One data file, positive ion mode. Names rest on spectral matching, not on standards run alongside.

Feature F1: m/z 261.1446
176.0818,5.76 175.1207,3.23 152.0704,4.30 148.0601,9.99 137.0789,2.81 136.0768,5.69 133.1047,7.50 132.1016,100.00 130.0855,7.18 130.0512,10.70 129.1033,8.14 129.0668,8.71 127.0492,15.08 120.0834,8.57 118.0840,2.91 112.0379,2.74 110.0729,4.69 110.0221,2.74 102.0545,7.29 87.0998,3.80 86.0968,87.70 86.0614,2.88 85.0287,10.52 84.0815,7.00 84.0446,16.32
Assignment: C11H21N2O5+; most likely C11H20N2O5 as [M+H]+. No structure assigned. Likely class: Carboxylic acids and derivatives. Estimated probability 0.95. Elutes at 23 s.
Peak formulas, by exact mass: 152.0704 C8H10NO2+ loss of C3H11NO3 | 148.0601 C5H10NO4+ loss of C6H11NO | 132.1016 C6H14NO2+ loss of C5H7NO3 | 130.0855 C6H12NO2+ loss of C5H9NO3 | 127.0492 C5H7N2O2+ loss of C6H14O3 | 102.0545 C4H8NO2+ loss of C7H13NO3 | 86.0968 C5H12N+ loss of C6H9NO5 | 85.0287 C4H5O2+ loss of C7H16N2O3 | 84.0815 C5H10N+ loss of C6H11NO5 | 84.0446 C4H6NO+ loss of C7H15NO4
Ranked candidates for C11H20N2O5 [M+H]+: gamma-Glutamylleucine, CC(C)CC(NC(=O)CCC(N)C(=O)O)C(=O)O: 0.22 | gamma-Glu-Ile, CCC(C)C(NC(=O)CCC(N)C(=O)O)C(=O)O: 0.09 | 2-[[(4S)-4-amino-4-carboxybutanoyl]amino]hexanoic acid, CCCCC(NC(=O)CCC(N)C(=O)O)C(=O)O: 0.05 | Glu-Leu, CC(C)CC(NC(=O)C(N)CCC(=O)O)C(=O)O: 0.04 | something else: 0.60

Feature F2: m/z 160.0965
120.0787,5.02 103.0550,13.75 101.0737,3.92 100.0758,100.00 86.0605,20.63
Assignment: C7H14NO3+; most likely C7H13NO3 as [M+H]+. No structure assigned. Estimated probability 0.98. Elutes at 29 s.
Peak formulas, by exact mass: 100.0758 C5H10NO+ loss of C2H4O2 | 86.0605 C4H8NO+ loss of C3H6O2
Ranked candidates for C7H13NO3 [M+H]+: C2:0 N-Acyl 5-aminovaleric acid, CC(=O)NCCCCC(=O)O: 0.32 | something else: 0.68

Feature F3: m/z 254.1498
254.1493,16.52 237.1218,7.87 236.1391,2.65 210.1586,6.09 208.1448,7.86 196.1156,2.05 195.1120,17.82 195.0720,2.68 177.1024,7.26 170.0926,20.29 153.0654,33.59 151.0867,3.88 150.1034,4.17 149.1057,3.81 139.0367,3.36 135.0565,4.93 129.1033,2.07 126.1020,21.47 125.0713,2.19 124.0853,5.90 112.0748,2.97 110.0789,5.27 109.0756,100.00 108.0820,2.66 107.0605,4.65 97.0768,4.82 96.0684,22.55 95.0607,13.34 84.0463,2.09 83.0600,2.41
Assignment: C12H20N3O3+; most likely C12H19N3O3 as [M+H]+. No structure assigned. Likely class: Carboxylic acids and derivatives. Estimated probability 0.97. Elutes at 31 s.
Peak formulas, by exact mass: 254.1493 C12H20N3O3+ precursor | 237.1218 C12H17N2O3+ loss of NH3 | 208.1448 C11H18N3O+ loss of CH2O2 | 195.1120 C10H15N2O2+ loss of C2H5NO | 177.1024 C10H13N2O+ loss of C2H7NO2 | 170.0926 C7H12N3O2+ loss of C5H8O | 153.0654 C7H9N2O2+ loss of C5H11NO | 126.1020 C6H12N3+ loss of C6H8O3 | 109.0756 C6H9N2+ loss of C6H11NO3 | 107.0605 C6H7N2+ loss of C6H13NO3 | 97.0768 C5H9N2+ loss of C7H11NO3 | 95.0607 C5H7N2+ loss of C7H13NO3
Ranked candidates for C12H19N3O3 [M+H]+: CCCCC(=O)NC(Cc1cncn1C)C(=O)O (in silico): 0.17 | CC(C)CC(=O)NC(Cc1cncn1C)C(=O)O (in silico): 0.07 | something else: 0.76

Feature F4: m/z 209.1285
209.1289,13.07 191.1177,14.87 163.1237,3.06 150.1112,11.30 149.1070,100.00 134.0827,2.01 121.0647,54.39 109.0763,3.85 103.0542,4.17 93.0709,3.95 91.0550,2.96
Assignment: Composition C11H17N2O2+; not identified further. Estimated probability 0.99. Elutes at 32 s.
Peak formulas, by exact mass: 209.1289 C11H17N2O2+ precursor | 191.1177 C11H15N2O+ loss of H2O | 149.1070 C9H13N2+ loss of C2H4O2 | 121.0647 C8H9O+ loss of C3H8N2O | 103.0542 C8H7+ loss of C3H10N2O2

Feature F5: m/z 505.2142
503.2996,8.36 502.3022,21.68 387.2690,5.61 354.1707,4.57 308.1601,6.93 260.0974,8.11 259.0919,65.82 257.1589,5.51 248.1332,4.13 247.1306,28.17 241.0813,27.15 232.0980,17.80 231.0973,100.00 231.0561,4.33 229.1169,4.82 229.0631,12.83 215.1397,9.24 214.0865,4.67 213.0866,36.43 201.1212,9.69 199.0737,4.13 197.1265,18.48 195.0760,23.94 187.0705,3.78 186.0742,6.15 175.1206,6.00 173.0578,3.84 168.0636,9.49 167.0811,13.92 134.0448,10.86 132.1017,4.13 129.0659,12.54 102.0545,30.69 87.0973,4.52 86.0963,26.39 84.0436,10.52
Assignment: C20H33N4O11+; most likely C20H32N4O11 as [M+H]+. No structure assigned. Likely class: Polypeptides. Estimated probability 0.99. Elutes at 41 s.
Peak formulas, by exact mass: 308.1601 C15H22N3O4+ loss of C5H11NO7 | 259.0919 C10H15N2O6+ | 247.1306 C13H17N3O2+• | 241.0813 C10H13N2O5+ | 231.0973 C9H15N2O5+ | 229.1169 C10H17N2O4+ | 215.1397 C10H19N2O3+ | 214.0865 C13H12NO2+ | 213.0866 C9H13N2O4+ | 195.0760 C9H11N2O3+ | 167.0811 C8H11N2O2+ | 134.0448 C4H8NO4+ | 132.1017 C6H14NO2+ | 129.0659 C5H9N2O2+ | 102.0545 C4H8NO2+ | 86.0963 C5H12N+ | 84.0436 C4H6NO+
Ranked candidates for C20H32N4O11 [M+H]+: CC(C)CC(NC(=O)C(CCC(=O)O)NC(=O)C(N)CCC(=O)O)C(=O)NC(CC(=O)O)C(=O)O (in silico): 0.14 | CCC(C)C(NC(=O)C(CCC(=O)O)NC(=O)C(N)CCC(=O)O)C(=O)NC(CC(=O)O)C(=O)O (in silico): 0.06 | something else: 0.80

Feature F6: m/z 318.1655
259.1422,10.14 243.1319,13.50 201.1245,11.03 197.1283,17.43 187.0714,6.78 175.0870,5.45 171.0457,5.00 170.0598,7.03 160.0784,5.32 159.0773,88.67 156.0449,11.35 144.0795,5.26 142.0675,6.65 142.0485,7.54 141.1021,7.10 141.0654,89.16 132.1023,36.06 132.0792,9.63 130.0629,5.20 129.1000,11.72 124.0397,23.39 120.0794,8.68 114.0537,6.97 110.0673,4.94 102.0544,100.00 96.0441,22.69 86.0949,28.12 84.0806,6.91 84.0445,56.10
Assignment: C13H24N3O6+; most likely C13H23N3O6 as [M+H]+. No structure assigned. Likely class: Carboxylic acids and derivatives. Estimated probability 0.98. Elutes at 43 s.
Peak formulas, by exact mass: 197.1283 C10H17N2O2+ loss of C3H7NO4 | 187.0714 C7H11N2O4+ loss of C6H13NO2 | 175.0870 C10H11N2O+ loss of C3H13NO5 | 170.0598 C11H8NO+ loss of C2H16N2O5 | 159.0773 C6H11N2O3+ loss of C7H13NO3 | 156.0449 C10H6NO+ loss of C3H18N2O5 | 141.1021 C7H13N2O+ loss of C6H11NO5 | 141.0654 C6H9N2O2+ loss of C7H15NO4 | 132.1023 C6H14NO2+ loss of C7H10N2O4 | 124.0397 C6H6NO2+ loss of C7H18N2O4 | 102.0544 C4H8NO2+ | 96.0441 C5H6NO+ | 84.0806 C5H10N+ | 84.0445 C4H6NO+
Ranked candidates for C13H23N3O6 [M+H]+: Gly-Glu-Leu, CC(C)CC(NC(=O)C(CCC(=O)O)NC(=O)CN)C(=O)O: 0.12 | Gly-Glu-Ile, CCC(C)C(NC(=O)C(CCC(=O)O)NC(=O)CN)C(=O)O: 0.08 | something else: 0.80

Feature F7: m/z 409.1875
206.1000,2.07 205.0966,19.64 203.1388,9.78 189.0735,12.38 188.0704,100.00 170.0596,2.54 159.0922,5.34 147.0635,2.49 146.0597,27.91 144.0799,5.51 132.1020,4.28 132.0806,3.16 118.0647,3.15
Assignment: Composition C22H25N4O4+; not identified further. Likely class: Indoles and derivatives. Estimated probability 0.99. Elutes at 50 s.
Peak formulas, by exact mass: 205.0966 C11H13N2O2+ | 188.0704 C11H10NO2+ | 159.0922 C10H11N2+ | 146.0597 C9H8NO+ | 144.0799 C10H10N+ | 132.1020 C6H14NO2+
Ranked candidates for C11H12N2O2 [2M+H]+: Tryptophan, NC(Cc1c[nH]c2ccccc12)C(=O)O: 0.30 | something else: 0.70

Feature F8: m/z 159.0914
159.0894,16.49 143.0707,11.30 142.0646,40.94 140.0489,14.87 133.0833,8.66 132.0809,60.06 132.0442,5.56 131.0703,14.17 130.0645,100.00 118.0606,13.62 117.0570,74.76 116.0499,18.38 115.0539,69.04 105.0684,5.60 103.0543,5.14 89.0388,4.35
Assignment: C10H11N2+; most likely C10H10N2 as [M+H]+. No structure assigned. Likely class: Indoles and derivatives. Estimated probability 0.94. Elutes at 51 s.
Peak formulas, by exact mass: 142.0646 C10H8N+ loss of NH3 | 132.0809 C9H10N+ loss of HCN | 130.0645 C9H8N+ loss of CH3N | 117.0570 C8H7N+• | 116.0499 C8H6N+ loss of C2H5N | 115.0539 C9H7+ loss of CH4N2 | 103.0543 C8H7+ loss of C2H4N2 | 89.0388 C7H5+ loss of C3H6N2
Ranked candidates for C10H10N2 [M+H]+: 1,2,3,4-tetrahydropyrrolo[2,3-b]indole, c1ccc2c3c([nH]c2c1)NCC3: 0.39 | 3-(aziridin-2-yl)-1H-indole, c1ccc2c(C3CN3)c[nH]c2c1: 0.10 | 2-(1H-indol-3-yl)ethanimine, N=CCc1c[nH]c2ccccc12: 0.06 | something else: 0.45

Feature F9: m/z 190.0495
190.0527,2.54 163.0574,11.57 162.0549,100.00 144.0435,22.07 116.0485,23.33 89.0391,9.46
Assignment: Kynurenic acid, C10H7NO3, [M+H]+, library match (level 2). SMILES O=C(O)c1cc(=O)c2ccccc2[nH]1 The isomer 1-oxo-1,2-dihydroisoquinoline-3-carboxylic acid (O=C(O)c1cc2ccccc2c(=O)[nH]1) fits about as well. Class: Organoheterocyclic compounds > Quinolines and derivatives. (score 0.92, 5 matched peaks). Elutes at 70 s.
Peak formulas, by exact mass: 162.0549 C9H8NO2+ loss of CO | 144.0435 C9H6NO+ loss of CH2O2 | 116.0485 C8H6N+ loss of C2H2O3 | 89.0391 C7H5+ loss of C3H3NO3

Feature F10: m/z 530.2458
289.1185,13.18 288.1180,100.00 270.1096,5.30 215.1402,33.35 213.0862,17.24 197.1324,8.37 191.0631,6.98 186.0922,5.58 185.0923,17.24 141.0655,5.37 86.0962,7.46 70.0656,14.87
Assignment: Composition C22H36N5O10+; not identified further. Likely class: Polypeptides. Estimated probability 1.00. Elutes at 89 s.
Peak formulas, by exact mass: 288.1180 C11H18N3O6+ | 215.1402 C13H17N3+• | 213.0862 C9H13N2O4+ | 197.1324 C15H17+ | 186.0922 C12H12NO+ | 185.0923 C8H13N2O3+ | 141.0655 C6H9N2O2+ | 86.0962 C5H12N+ | 70.0656 C4H8N+

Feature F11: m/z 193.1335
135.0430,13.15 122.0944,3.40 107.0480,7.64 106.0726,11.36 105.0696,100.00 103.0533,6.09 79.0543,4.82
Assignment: C11H17N2O+; most likely C11H16N2O as [M+H]+. No structure assigned. Estimated probability 0.96. Elutes at 97 s.
Peak formulas, by exact mass: 105.0696 C8H9+ loss of C3H8N2O | 103.0533 C8H7+ loss of C3H10N2O | 79.0543 C6H7+ loss of C5H10N2O
Ranked candidates for C11H16N2O [M+H]+: 1-ethyl-3-(2-phenylethyl)urea, CCNC(=O)NCCc1ccccc1: 0.22 | 3-amino-N-(2-phenylethyl)propanamide, NCCC(=O)NCCc1ccccc1: 0.18 | 2-(methylamino)-N-(2-phenylethyl)acetamide, CNCC(=O)NCCc1ccccc1: 0.03 | something else: 0.57

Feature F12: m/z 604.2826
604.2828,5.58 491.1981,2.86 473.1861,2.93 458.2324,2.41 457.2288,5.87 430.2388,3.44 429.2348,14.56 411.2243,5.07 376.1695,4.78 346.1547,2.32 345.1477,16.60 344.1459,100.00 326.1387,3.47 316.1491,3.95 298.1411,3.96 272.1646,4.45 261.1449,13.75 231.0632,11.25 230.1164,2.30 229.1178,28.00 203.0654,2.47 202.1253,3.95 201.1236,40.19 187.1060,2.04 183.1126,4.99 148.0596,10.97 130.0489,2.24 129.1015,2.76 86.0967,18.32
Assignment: C25H42N5O12+; most likely C25H41N5O12 as [M+H]+. No structure assigned. Estimated probability 0.93. Elutes at 178 s.
Peak formulas, by exact mass: 604.2828 C25H42N5O12+ precursor | 376.1695 C15H26N3O8+ | 344.1459 C14H22N3O7+ | 272.1646 C17H22NO2+ | 261.1449 C11H21N2O5+ | 231.0632 C11H9N3O3+• | 229.1178 C10H17N2O4+ | 201.1236 C9H17N2O3+ | 183.1126 C9H15N2O2+ | 148.0596 C5H10NO4+ | 86.0967 C5H12N+
Ranked candidates for C25H41N5O12 [M+H]+: CCC(C)C(N)C(=O)NC(CC(=O)O)C(=O)NC(CC(=O)O)C(=O)NC(C(=O)NC(CCC(=O)O)C(=O)O)C(C)CC (in silico): 0.07 | CCC(C)C(NC(=O)C(CC(=O)O)NC(=O)C(CC(=O)O)NC(=O)C(N)CC(C)C)C(=O)NC(CCC(=O)O)C(=O)O (in silico): 0.05 | something else: 0.88

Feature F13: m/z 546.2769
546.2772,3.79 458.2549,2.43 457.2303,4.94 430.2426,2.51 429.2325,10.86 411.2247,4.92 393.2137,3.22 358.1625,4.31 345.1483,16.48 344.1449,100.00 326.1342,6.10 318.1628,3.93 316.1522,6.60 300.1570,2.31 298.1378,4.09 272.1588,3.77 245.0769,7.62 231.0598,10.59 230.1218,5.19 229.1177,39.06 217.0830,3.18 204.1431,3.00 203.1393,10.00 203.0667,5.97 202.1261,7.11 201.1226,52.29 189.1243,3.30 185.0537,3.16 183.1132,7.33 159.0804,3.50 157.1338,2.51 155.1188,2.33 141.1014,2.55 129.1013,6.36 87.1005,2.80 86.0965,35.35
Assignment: C23H40N5O10+; most likely C23H39N5O10 as [M+H]+. No structure assigned. Likely class: Polypeptides. Estimated probability 0.99. Elutes at 183 s.
Peak formulas, by exact mass: 546.2772 C23H40N5O10+ precursor | 457.2303 C20H33N4O8+ loss of C3H7NO2 | 429.2325 C19H33N4O7+ loss of C4H7NO3 | 411.2247 C19H31N4O6+ loss of C4H9NO4 | 344.1449 C14H22N3O7+ | 326.1342 C14H20N3O6+ | 298.1378 C13H20N3O5+ | 245.0769 C9H13N2O6+ | 229.1177 C10H17N2O4+ | 203.1393 C9H19N2O3+ | 203.0667 C7H11N2O5+ | 201.1226 C9H17N2O3+ | 183.1132 C9H15N2O2+ | 129.1013 C6H13N2O+ | 86.0965 C5H12N+

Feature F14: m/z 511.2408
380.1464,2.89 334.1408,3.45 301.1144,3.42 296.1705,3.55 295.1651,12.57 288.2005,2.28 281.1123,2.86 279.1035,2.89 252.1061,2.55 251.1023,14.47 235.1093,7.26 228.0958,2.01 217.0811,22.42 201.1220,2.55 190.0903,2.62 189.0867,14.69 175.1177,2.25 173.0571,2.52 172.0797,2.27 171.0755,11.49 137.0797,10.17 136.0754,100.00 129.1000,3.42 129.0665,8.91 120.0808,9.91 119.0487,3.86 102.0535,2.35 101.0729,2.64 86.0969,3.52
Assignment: C23H35N4O9+; most likely C23H34N4O9 as [M+H]+. No structure assigned. Likely class: Polypeptides. Estimated probability 0.92. Elutes at 202 s.
Peak formulas, by exact mass: 295.1651 C15H23N2O4+ | 251.1023 C12H15N2O4+ | 217.0811 C8H13N2O5+ | 189.0867 C7H13N2O4+ | 171.0755 C7H11N2O3+ | 136.0754 C8H10NO+ | 129.0665 C5H9N2O2+ | 120.0808 C8H10N+
Ranked candidates for C23H34N4O9 [M+H]+: CC(C)CC(NC(=O)C(Cc1ccc(O)cc1)NC(=O)C(CC(=O)O)NC(=O)C(N)C(C)O)C(=O)O (in silico): 0.06 | CCC(C)C(NC(=O)C(Cc1ccc(O)cc1)NC(=O)C(CC(=O)O)NC(=O)C(N)C(C)O)C(=O)O (in silico): 0.06 | something else: 0.88

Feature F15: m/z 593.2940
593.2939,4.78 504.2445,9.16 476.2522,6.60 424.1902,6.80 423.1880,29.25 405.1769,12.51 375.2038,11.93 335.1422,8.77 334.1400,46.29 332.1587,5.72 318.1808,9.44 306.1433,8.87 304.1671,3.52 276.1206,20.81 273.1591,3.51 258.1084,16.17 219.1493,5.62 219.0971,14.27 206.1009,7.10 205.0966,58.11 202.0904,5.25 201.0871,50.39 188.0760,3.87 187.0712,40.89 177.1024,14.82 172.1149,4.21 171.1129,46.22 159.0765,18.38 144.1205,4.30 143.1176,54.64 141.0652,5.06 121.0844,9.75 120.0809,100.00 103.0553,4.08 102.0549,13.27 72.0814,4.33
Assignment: C27H41N6O9+; most likely C27H40N6O9 as [M+H]+. No structure assigned. Likely class: Polypeptides. Estimated probability 0.99. Elutes at 204 s.
Peak formulas, by exact mass: 593.2939 C27H41N6O9+ precursor | 504.2445 C24H34N5O7+ loss of C3H7NO2 | 423.1880 C19H27N4O7+ loss of C8H14N2O2 | 405.1769 C19H25N4O6+ loss of C8H16N2O3 | 334.1400 C16H20N3O5+ | 318.1808 C17H24N3O3+ | 258.1084 C10H16N3O5+ | 219.1493 C13H19N2O+ | 219.0971 C8H15N2O5+ | 205.0966 C11H13N2O2+ | 187.0712 C7H11N2O4+ | 177.1024 C10H13N2O+ | 171.1129 C8H15N2O2+ | 159.0765 C6H11N2O3+ | 143.1176 C7H15N2O+ | 141.0652 C6H9N2O2+ | 120.0809 C8H10N+ | 102.0549 C4H8NO2+ | 72.0814 C4H10N+

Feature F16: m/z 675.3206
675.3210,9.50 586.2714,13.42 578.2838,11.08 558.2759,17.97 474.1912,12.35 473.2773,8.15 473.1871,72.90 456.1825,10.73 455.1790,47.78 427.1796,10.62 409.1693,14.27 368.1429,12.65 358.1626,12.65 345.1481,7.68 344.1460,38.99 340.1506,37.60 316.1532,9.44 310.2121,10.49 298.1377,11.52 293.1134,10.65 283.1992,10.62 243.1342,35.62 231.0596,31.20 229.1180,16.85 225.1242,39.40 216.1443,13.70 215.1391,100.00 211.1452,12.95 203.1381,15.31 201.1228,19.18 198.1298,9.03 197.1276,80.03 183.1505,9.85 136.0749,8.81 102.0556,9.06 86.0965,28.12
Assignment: C28H47N6O13+; most likely C28H46N6O13 as [M+H]+. No structure assigned. Estimated probability 0.98. Elutes at 204 s.
Peak formulas, by exact mass: 675.3210 C28H47N6O13+ precursor | 586.2714 C25H40N5O11+ loss of C3H7NO2 | 578.2838 C27H40N5O9+ loss of CH7NO4 | 558.2759 C24H40N5O10+ loss of C4H7NO3 | 473.2773 C25H37N4O5+ | 473.1871 C19H29N4O10+ | 455.1790 C19H27N4O9+ | 344.1460 C14H22N3O7+ | 340.1506 C15H22N3O6+ | 316.1532 C18H22NO4+ | 310.2121 C16H28N3O3+ | 283.1992 C13H25N5O2+• | 225.1242 C11H17N2O3+ | 215.1391 C10H19N2O3+ | 203.1381 C9H19N2O3+ | 201.1228 C9H17N2O3+ | 197.1276 C10H17N2O2+ | 136.0749 C8H10NO+ | 102.0556 C4H8NO2+ | 86.0965 C5H12N+

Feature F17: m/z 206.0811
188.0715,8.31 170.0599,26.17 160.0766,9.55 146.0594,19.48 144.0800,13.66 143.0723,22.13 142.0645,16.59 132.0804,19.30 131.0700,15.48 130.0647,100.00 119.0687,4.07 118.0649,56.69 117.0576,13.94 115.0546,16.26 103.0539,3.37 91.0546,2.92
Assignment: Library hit: Indolelactic acid; C11H11NO3; [M+H]+; O=C(O)C(O)Cc1c[nH]c2ccccc12. Belongs to Organoheterocyclic compounds / Indoles and derivatives. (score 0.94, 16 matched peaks). Elutes at 205 s.
Peak formulas, by exact mass: 188.0715 C11H10NO2+ loss of H2O | 170.0599 C11H8NO+ loss of 2 H2O | 146.0594 C9H8NO+ loss of C2H4O2 | 144.0800 C10H10N+ loss of CH2O3 | 143.0723 C10H9N+• | 142.0645 C10H8N+ loss of CH2O2 + H2O | 132.0804 C9H10N+ loss of C2H2O3 | 130.0647 C9H8N+ indolylmethyl (quinolinium) | 118.0649 C8H8N+ loss of C3H4O3 | 117.0576 C8H7N+• | 115.0546 C9H7+ loss of C2H5NO3 | 103.0539 C8H7+ loss of C3H5NO3 | 91.0546 C7H7+ loss of C4H5NO3

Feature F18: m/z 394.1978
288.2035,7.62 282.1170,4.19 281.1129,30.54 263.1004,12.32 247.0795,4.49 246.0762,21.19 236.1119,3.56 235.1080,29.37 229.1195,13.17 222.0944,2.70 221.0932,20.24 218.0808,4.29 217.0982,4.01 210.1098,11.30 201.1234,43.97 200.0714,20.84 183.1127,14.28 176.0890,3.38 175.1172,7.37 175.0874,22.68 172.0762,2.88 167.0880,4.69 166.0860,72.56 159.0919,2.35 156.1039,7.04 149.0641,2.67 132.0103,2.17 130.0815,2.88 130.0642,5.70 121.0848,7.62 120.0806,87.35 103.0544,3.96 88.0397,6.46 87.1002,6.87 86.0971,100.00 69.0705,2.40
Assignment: Composition C19H28N3O6+; not identified further. Estimated probability 1.00. Elutes at 217 s.
Peak formulas, by exact mass: 281.1129 C13H17N2O5+ loss of C6H11NO | 246.0762 C13H12NO4+ loss of C6H16N2O2 | 235.1080 C12H15N2O3+ loss of C7H13NO3 | 229.1195 C13H15N3O+• | 218.0808 C12H12NO3+ loss of C7H16N2O3 | 217.0982 C12H13N2O2+ loss of C7H15NO4 | 201.1234 C9H17N2O3+ loss of C10H11NO3 | 200.0714 C12H10NO2+ loss of C7H18N2O4 | 183.1127 C9H15N2O2+ | 175.0874 C10H11N2O+ | 166.0860 C9H12NO2+ | 130.0642 C9H8N+ | 120.0806 C8H10N+ | 88.0397 C3H6NO2+ | 86.0971 C5H12N+

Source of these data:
Source given for the study: food metagenome
Mass spectrometer: maXis
Method: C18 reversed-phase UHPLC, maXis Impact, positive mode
Extract: ethanol
Material: turkey
Title: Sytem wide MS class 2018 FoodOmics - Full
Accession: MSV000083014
